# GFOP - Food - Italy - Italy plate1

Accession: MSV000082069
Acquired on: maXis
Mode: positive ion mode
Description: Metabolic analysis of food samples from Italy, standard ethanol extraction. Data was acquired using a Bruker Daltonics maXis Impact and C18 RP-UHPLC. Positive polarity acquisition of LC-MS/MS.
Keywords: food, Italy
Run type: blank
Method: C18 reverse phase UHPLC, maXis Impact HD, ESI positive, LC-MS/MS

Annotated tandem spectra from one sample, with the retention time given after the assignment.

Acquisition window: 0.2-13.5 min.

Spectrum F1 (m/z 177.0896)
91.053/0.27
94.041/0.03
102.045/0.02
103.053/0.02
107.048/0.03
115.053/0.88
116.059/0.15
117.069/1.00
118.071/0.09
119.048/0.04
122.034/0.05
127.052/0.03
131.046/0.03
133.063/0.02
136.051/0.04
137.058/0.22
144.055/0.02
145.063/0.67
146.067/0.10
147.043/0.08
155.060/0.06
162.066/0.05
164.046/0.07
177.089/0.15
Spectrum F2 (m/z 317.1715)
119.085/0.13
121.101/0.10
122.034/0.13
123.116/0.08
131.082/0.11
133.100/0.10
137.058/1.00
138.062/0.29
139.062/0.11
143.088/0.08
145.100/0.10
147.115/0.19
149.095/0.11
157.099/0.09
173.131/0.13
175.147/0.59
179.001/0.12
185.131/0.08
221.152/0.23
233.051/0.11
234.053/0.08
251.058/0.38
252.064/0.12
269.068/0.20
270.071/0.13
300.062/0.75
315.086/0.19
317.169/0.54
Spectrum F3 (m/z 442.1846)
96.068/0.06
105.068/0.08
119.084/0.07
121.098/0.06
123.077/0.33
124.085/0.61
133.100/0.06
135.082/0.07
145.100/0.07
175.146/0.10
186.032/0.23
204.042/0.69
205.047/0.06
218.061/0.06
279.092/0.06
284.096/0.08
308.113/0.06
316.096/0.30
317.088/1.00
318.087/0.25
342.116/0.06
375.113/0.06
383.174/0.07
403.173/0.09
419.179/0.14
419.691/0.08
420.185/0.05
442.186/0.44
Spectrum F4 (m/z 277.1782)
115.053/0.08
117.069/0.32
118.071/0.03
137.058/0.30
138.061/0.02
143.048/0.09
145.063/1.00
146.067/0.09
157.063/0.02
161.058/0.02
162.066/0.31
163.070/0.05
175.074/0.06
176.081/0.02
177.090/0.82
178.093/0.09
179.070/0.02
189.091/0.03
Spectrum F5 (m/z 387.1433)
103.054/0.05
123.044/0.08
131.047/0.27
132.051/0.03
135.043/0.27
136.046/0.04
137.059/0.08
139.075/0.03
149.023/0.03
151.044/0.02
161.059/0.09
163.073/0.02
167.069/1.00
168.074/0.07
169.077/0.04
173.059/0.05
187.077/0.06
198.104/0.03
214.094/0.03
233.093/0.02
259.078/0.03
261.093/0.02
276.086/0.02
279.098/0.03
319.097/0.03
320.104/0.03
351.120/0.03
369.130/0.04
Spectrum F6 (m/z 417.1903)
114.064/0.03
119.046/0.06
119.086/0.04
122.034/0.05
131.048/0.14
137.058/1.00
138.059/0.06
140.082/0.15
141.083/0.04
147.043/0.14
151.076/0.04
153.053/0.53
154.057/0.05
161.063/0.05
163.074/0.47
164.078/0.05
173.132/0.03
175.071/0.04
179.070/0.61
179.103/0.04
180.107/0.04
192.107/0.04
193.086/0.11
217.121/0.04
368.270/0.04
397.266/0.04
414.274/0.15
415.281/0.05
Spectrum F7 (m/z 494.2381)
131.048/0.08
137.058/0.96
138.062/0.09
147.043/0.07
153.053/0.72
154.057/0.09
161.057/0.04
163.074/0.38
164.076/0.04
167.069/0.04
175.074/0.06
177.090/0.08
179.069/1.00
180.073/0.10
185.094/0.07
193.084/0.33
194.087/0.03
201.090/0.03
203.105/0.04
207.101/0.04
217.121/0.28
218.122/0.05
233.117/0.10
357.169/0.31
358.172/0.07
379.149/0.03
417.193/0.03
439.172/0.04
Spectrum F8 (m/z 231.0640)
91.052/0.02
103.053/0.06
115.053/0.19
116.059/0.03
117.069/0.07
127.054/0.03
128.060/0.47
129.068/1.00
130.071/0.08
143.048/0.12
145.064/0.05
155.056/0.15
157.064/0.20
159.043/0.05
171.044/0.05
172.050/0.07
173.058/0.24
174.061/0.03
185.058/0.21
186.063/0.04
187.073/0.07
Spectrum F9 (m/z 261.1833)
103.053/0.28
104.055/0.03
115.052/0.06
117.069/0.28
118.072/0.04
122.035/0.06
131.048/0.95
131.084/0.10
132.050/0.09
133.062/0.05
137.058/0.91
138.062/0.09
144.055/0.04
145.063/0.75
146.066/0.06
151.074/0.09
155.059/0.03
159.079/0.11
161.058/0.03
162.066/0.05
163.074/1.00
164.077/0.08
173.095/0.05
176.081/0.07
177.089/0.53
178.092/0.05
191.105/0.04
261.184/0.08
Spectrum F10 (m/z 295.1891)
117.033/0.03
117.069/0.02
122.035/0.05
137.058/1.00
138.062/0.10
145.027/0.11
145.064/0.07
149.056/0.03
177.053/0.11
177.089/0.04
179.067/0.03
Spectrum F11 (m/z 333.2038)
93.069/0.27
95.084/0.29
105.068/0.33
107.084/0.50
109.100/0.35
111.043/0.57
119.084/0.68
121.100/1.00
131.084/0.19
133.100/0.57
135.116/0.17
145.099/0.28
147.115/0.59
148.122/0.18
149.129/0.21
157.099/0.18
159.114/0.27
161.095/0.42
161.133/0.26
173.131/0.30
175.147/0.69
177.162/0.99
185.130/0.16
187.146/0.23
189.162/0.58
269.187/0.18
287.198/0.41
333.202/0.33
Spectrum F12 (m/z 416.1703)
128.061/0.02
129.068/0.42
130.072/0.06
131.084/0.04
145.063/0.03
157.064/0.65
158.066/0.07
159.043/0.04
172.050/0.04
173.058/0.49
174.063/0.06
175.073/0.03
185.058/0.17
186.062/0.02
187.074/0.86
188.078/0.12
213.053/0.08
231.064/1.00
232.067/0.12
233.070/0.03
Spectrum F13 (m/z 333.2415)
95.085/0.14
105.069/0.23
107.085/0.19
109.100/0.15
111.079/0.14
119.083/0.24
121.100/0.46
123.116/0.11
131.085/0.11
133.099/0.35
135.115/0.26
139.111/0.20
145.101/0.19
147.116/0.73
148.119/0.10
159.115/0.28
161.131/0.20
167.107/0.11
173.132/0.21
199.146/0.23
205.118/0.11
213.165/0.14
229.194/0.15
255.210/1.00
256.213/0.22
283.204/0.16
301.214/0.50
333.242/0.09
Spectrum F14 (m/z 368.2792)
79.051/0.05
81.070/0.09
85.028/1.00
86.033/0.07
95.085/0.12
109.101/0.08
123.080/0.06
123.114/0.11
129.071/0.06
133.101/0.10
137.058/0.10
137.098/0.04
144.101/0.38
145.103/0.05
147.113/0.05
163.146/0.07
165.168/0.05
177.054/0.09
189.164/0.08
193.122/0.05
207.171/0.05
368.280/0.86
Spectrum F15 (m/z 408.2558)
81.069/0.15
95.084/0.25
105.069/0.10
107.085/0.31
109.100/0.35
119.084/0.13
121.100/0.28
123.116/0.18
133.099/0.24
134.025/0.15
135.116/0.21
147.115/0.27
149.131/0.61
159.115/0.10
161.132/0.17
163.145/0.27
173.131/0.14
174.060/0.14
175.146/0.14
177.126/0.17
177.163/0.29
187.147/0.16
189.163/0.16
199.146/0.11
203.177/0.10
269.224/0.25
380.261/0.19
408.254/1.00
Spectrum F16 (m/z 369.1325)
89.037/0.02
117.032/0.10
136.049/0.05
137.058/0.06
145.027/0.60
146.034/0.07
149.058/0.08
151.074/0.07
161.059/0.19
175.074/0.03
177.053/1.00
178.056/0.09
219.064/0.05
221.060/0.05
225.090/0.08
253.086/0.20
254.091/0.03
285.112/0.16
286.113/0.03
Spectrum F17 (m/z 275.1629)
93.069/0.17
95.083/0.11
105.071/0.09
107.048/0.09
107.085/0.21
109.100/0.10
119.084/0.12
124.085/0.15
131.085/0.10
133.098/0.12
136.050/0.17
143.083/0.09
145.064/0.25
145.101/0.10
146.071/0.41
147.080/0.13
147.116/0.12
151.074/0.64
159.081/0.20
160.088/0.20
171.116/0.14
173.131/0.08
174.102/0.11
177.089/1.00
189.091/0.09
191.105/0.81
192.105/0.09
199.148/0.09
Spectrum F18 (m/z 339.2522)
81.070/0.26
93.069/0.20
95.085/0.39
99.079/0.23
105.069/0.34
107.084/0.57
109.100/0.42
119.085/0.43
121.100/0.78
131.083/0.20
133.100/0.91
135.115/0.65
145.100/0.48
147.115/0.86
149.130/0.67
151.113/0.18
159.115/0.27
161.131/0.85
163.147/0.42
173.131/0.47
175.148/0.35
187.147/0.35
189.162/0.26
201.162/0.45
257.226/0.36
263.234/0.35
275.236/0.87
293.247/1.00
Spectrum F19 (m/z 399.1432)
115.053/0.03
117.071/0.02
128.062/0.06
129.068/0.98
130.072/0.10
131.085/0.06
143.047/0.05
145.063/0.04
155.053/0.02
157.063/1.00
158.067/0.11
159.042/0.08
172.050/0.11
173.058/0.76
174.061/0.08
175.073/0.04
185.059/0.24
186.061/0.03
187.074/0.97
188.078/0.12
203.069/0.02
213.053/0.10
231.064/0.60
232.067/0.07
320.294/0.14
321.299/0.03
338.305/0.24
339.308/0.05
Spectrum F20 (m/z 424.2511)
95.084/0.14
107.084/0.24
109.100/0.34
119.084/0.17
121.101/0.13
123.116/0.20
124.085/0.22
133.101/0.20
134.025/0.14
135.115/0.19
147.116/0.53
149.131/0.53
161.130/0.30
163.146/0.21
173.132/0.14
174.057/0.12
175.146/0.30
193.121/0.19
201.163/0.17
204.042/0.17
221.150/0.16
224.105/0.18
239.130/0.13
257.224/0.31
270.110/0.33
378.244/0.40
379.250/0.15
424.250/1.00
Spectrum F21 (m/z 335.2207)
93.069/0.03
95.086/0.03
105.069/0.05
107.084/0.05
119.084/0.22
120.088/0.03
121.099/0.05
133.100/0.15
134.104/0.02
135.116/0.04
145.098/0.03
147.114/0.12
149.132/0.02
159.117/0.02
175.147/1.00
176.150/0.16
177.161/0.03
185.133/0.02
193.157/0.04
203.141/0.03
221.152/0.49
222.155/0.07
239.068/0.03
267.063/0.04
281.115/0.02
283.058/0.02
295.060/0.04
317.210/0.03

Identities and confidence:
F1 (177.0896): The ion is C11H13O2+. Eluted at 5.7 min.
Assigned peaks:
- 91.053: C7H7+
- 115.053: C9H7+
- 117.069: C9H9+
- 119.048: C8H7O+
- 137.058: C8H9O2+
- 145.063: C10H9O+
- 147.043: C9H7O2+
- 177.089: C11H13O2+ precursor
F2 (317.1715): Likely formula C17H26O4 ([M+Na]+, ion C17H26NaO4+). Likely class: Phenols. This ion alone may not settle the call. Eluted at 5.7 min.
Assigned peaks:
- 119.085: C9H11+
- 121.101: C9H13+
- 123.116: C9H15+
- 133.100: C10H13+
- 137.058: C8H9O2+
- 145.100: C11H13+
- 149.095: C10H13O+
- 173.131: C13H17+
- 175.147: C13H19+
- 185.131: C14H17+
- 221.152: C14H21O2+
- 317.169: C17H26NaO4+ precursor
F3 (442.1846): The ion is C24H28NO7+. This ion alone may not settle the call. Eluted at 6.0 min.
Assigned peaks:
- 105.068: C8H9+
- 119.084: C9H11+
- 133.100: C10H13+
- 145.100: C11H13+
- 175.146: C13H19+
- 308.113: C15H18NO6+
- 403.173: C22H27O7+
- 442.186: C24H28NO7+ precursor
F4 (277.1782): 6-Gingerol, C17H26O4, [M+H-H2O]+, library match (level 2). SMILES CCCCCC(O)CC(=O)CCc1ccc(O)c(OC)c1. (Phenols). Eluted at 5.7 min.
Assigned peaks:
- 115.053: C9H7+
- 117.069: C9H9+
- 137.058: C8H9O2+
- 143.048: C10H7O+
- 145.063: C10H9O+
- 161.058: C10H9O2+
- 175.074: C11H11O2+
- 177.090: C11H13O2+
- 189.091: C12H13O2+
F5 (387.1433): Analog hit: 4-(1,3-benzodioxol-5-ylmethyl)-3-[(3,4-dimethoxyphenyl)methyl]oxolan-2-one | COc1ccc(CC2C(=O)OCC2Cc2ccc3c(c2)OCO3)cc1OC | [M+H]+ | delta +15.9949 | +O. That gives C21H22O7 ([M+H]+). Most simply an extra oxygen (hydroxylated or oxidized form), position undetermined. The formula is firmer than the structure. Eluted at 5.6 min.
Assigned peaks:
- 103.054: C8H7+
- 123.044: C7H7O2+
- 131.047: C9H7O+
- 135.043: C8H7O2+
- 149.023: C8H5O3+
- 161.059: C10H9O2+
- 167.069: C9H11O3+
- 173.059: C11H9O2+
- 319.097: C20H15O4+
- 351.120: C21H19O5+
- 369.130: C21H21O6+
F6 (417.1903): The ion is C23H29O7+. Likely class: Diarylheptanoids. Eluted at 5.6 min.
Assigned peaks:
- 119.046: C8H7O+
- 119.086: C9H11+
- 131.048: C9H7O+
- 137.058: C8H9O2+
- 147.043: C9H7O2+
- 153.053: C8H9O3+
- 163.074: C10H11O2+
- 179.070: C10H11O3+
- 179.103: C11H15O2+
- 193.086: C11H13O3+
F7 (494.2381): The ion is C25H36NO9+. Likely class: Diarylheptanoids. Eluted at 5.5 min.
Assigned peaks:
- 131.048: C9H7O+
- 137.058: C8H9O2+
- 147.043: C9H7O2+
- 153.053: C8H9O3+
- 161.057: C10H9O2+
- 163.074: C10H11O2+
- 175.074: C11H11O2+
- 177.090: C11H13O2+
- 179.069: C10H11O3+
- 185.094: C13H13O+
- 193.084: C11H13O3+
- 203.105: C13H15O2+
- 207.101: C12H15O3+
- 217.121: C14H17O2+
- 233.117: C14H17O3+
F8 (231.0640): The ion is C13H11O4+. Eluted at 5.8 min.
Assigned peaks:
- 103.053: C8H7+
- 115.053: C9H7+
- 117.069: C9H9+
- 129.068: C10H9+
- 143.048: C10H7O+
- 145.064: C10H9O+
- 157.064: C11H9O+
- 159.043: C10H7O2+
- 171.044: C11H7O2+
- 173.058: C11H9O2+
- 185.058: C12H9O2+
- 187.073: C12H11O2+
F9 (261.1833): The ion is C17H25O2+. Likely class: Phenols. Eluted at 5.6 min.
Assigned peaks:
- 103.053: C8H7+
- 115.052: C9H7+
- 117.069: C9H9+
- 131.048: C9H7O+
- 131.084: C10H11+
- 133.062: C9H9O+
- 137.058: C8H9O2+
- 145.063: C10H9O+
- 151.074: C9H11O2+
- 159.079: C11H11O+
- 163.074: C10H11O2+
- 173.095: C12H13O+
- 177.089: C11H13O2+
- 191.105: C12H15O2+
- 261.184: C17H25O2+ precursor
F10 (295.1891): Likely formula C17H26O4 ([M+H]+, ion C17H27O4+). Likely class: Phenols. Eluted at 5.8 min.
Assigned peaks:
- 137.058: C8H9O2+
- 145.027: C9H5O2+
- 145.064: C10H9O+
- 177.089: C11H13O2+
Ranked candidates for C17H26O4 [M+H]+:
- 6-Gingerol, CCCCCC(O)CC(=O)CCc1ccc(O)c(OC)c1: 0.20
- none of these: 0.80
F11 (333.2038): Likely formula C20H28O4 ([M+H]+, ion C20H29O4+). Eluted at 5.9 min.
Assigned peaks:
- 93.069: C7H9+
- 95.084: C7H11+
- 105.068: C8H9+
- 107.084: C8H11+
- 109.100: C8H13+
- 111.043: C6H7O2+
- 119.084: C9H11+
- 121.100: C9H13+
- 131.084: C10H11+
- 133.100: C10H13+
- 135.116: C10H15+
- 145.099: C11H13+
- 147.115: C11H15+
- 157.099: C12H13+
- 159.114: C12H15+
- 161.095: C11H13O+
- 161.133: C12H17+
- 173.131: C13H17+
- 175.147: C13H19+
- 177.162: C13H21+
- 185.130: C14H17+
- 187.146: C14H19+
- 189.162: C14H21+
- 269.187: C19H25O+
- 287.198: C19H27O2+
- 333.202: C20H29O4+ precursor
F12 (416.1703): Deoxypodophyllotoxin, C22H22O7, [M+NH4]+, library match (level 2). SMILES COc1cc(C2c3cc4c(cc3CC3COC(=O)C32)OCO4)cc(OC)c1OC. Class: Lignans, neolignans and related compounds > Lignan lactones. Eluted at 5.8 min.
Assigned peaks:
- 129.068: C10H9+
- 157.064: C11H9O+
- 173.058: C11H9O2+
- 185.058: C12H9O2+
- 187.074: C12H11O2+
- 231.064: C13H11O4+ (*C1c2cc3c(cc2CC2COC(=O)C21)OCO3)
F13 (333.2415): The ion is C21H33O3+. Likely class: Prenol lipids. Eluted at 5.8 min.
Assigned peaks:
- 95.085: C7H11+
- 105.069: C8H9+
- 107.085: C8H11+
- 109.100: C8H13+
- 111.079: C7H11O+
- 119.083: C9H11+
- 121.100: C9H13+
- 123.116: C9H15+
- 131.085: C10H11+
- 133.099: C10H13+
- 135.115: C10H15+
- 139.111: C9H15O+
- 145.101: C11H13+
- 147.116: C11H15+
- 159.115: C12H15+
- 161.131: C12H17+
- 167.107: C10H15O2+
- 173.132: C13H17+
- 199.146: C15H19+
- 205.118: C13H17O2+
- 229.194: C17H25+
- 255.210: C19H27+
- 283.204: C20H27O+
- 301.214: C20H29O2+
- 333.242: C21H33O3+ precursor
Ranked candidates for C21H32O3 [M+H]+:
- C=C1CC23CCC4C(C)(C(=O)O)CCCC4(C)C2CCC1(OC)C3: 0.25
- COC1CC2C(=CCC3C(C)(C(=O)O)CCCC23C)C=C1C(C)C: 0.04
- C=C1C2CCC3(CCC4C(C)(C(=O)OC)CCCC4(C)C3C2)C1O: 0.03
- none of these: 0.68
F14 (368.2792): The ion is C21H38NO4+. Likely class: Fatty Acyls. Eluted at 6.1 min.
Assigned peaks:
- 81.070: C6H9+
- 85.028: C4H5O2+
- 95.085: C7H11+
- 109.101: C8H13+
- 123.080: C8H11O+
- 133.101: C10H13+
- 137.058: C8H9O2+
- 144.101: C7H14NO2+
- 163.146: C12H19+
- 177.054: C10H9O3+
- 189.164: C14H21+
- 193.122: C12H17O2+
- 207.171: C14H23O+
- 368.280: C21H38NO4+ precursor
F15 (408.2558): The ion is C23H38NO3S+. Eluted at 6.1 min.
Assigned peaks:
- 81.069: C6H9+
- 95.084: C7H11+
- 105.069: C8H9+
- 107.085: C8H11+
- 109.100: C8H13+
- 119.084: C9H11+
- 121.100: C9H13+
- 123.116: C9H15+
- 133.099: C10H13+
- 134.025: C4H8NO2S+
- 135.116: C10H15+
- 147.115: C11H15+
- 149.131: C11H17+
- 159.115: C12H15+
- 161.132: C12H17+
- 163.145: C12H19+
- 173.131: C13H17+
- 175.146: C13H19+
- 177.126: C12H17O+
- 177.163: C13H21+
- 187.147: C14H19+
- 189.163: C14H21+
- 199.146: C15H19+
- 203.177: C15H23+
- 269.224: C20H29+
- 380.261: C22H38NO2S+
- 408.254: C23H38NO3S+ precursor
F16 (369.1325): Neutral formula C21H20O6 ([M+H]+); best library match curcumin, SMILES c1(C=CC(=O)CC(=O)C=Cc2ccc(O)c(OC)c2)ccc(O)c(OC)c1. Could also be COc1cc(C=CC(=O)C=C(O)C=Cc2ccc(O)c(OC)c2)ccc1O. Eluted at 6.1 min.
Assigned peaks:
- 89.037: C7H5+
- 117.032: C8H5O+
- 137.058: C8H9O2+
- 145.027: C9H5O2+
- 149.058: C9H9O2+
- 151.074: C9H11O2+
- 161.059: C10H9O2+
- 175.074: C11H11O2+
- 177.053: C10H9O3+
- 219.064: C12H11O4+
- 221.060: C15H9O2+
- 225.090: C15H13O2+
- 253.086: C16H13O3+
- 285.112: C17H17O4+
F17 (275.1629): The ion is C17H23O3+. Eluted at 6.0 min.
Assigned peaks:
- 93.069: C7H9+
- 95.083: C7H11+
- 105.071: C8H9+
- 107.048: C7H7O+
- 107.085: C8H11+
- 109.100: C8H13+
- 119.084: C9H11+
- 131.085: C10H11+
- 143.083: C11H11+
- 145.064: C10H9O+
- 145.101: C11H13+
- 147.080: C10H11O+
- 147.116: C11H15+
- 151.074: C9H11O2+
- 159.081: C11H11O+
- 171.116: C13H15+
- 173.131: C13H17+
- 177.089: C11H13O2+
- 189.091: C12H13O2+
- 191.105: C12H15O2+
- 199.148: C15H19+
F18 (339.2522): The ion is C20H35O4+. Eluted at 5.8 min.
Assigned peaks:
- 81.070: C6H9+
- 93.069: C7H9+
- 95.085: C7H11+
- 99.079: C6H11O+
- 105.069: C8H9+
- 107.084: C8H11+
- 109.100: C8H13+
- 119.085: C9H11+
- 121.100: C9H13+
- 131.083: C10H11+
- 133.100: C10H13+
- 135.115: C10H15+
- 145.100: C11H13+
- 147.115: C11H15+
- 149.130: C11H17+
- 159.115: C12H15+
- 161.131: C12H17+
- 163.147: C12H19+
- 173.131: C13H17+
- 175.148: C13H19+
- 189.162: C14H21+
- 257.226: C19H29+
- 263.234: C18H31O+
- 275.236: C19H31O+
- 293.247: C19H33O2+
F19 (399.1432): Level 2: Deoxypodophyllotoxin | C22H22O7 | [M+H]+ | COc1cc(C2c3cc4c(cc3CC3COC(=O)C32)OCO4)cc(OC)c1OC. Class: Lignans, neolignans and related compounds / Lignan lactones. Eluted at 5.9 min.
Assigned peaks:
- 115.053: C9H7+
- 129.068: C10H9+
- 131.085: C10H11+
- 143.047: C10H7O+
- 145.063: C10H9O+
- 155.053: C4H11O6+
- 157.063: C11H9O+
- 159.042: C10H7O2+
- 173.058: C11H9O2+
- 175.073: C11H11O2+
- 185.059: C12H9O2+
- 187.074: C12H11O2+
- 203.069: C12H11O3+
- 213.053: C13H9O3+
- 231.064: C13H11O4+ (*C1c2cc3c(cc2CC2COC(=O)C21)OCO3)
F20 (424.2511): Likely formula C23H37NO4S ([M+H]+, ion C23H38NO4S+). Eluted at 5.5 min.
Assigned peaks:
- 95.084: C7H11+
- 107.084: C8H11+
- 109.100: C8H13+
- 119.084: C9H11+
- 121.101: C9H13+
- 123.116: C9H15+
- 133.101: C10H13+
- 134.025: C4H8NO2S+
- 135.115: C10H15+
- 147.116: C11H15+
- 149.131: C11H17+
- 161.130: C12H17+
- 163.146: C12H19+
- 173.132: C13H17+
- 174.057: C7H12NO2S+
- 175.146: C13H19+
- 193.121: C12H17O2+
- 201.163: C15H21+
- 221.150: C14H21O2+
- 224.105: C15H14NO+
- 239.130: C10H23O4S+
- 257.224: C19H29+
- 270.110: C13H20NO3S+
- 378.244: C22H36NO2S+
- 424.250: C23H38NO4S+ precursor
F21 (335.2207): Likely formula C20H30O4 ([M+H]+, ion C20H31O4+). Eluted at 5.6 min.
Assigned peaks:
- 105.069: C8H9+
- 107.084: C8H11+
- 119.084: C9H11+
- 121.099: C9H13+
- 133.100: C10H13+
- 135.116: C10H15+
- 147.114: C11H15+
- 175.147: C13H19+
- 221.152: C14H21O2+
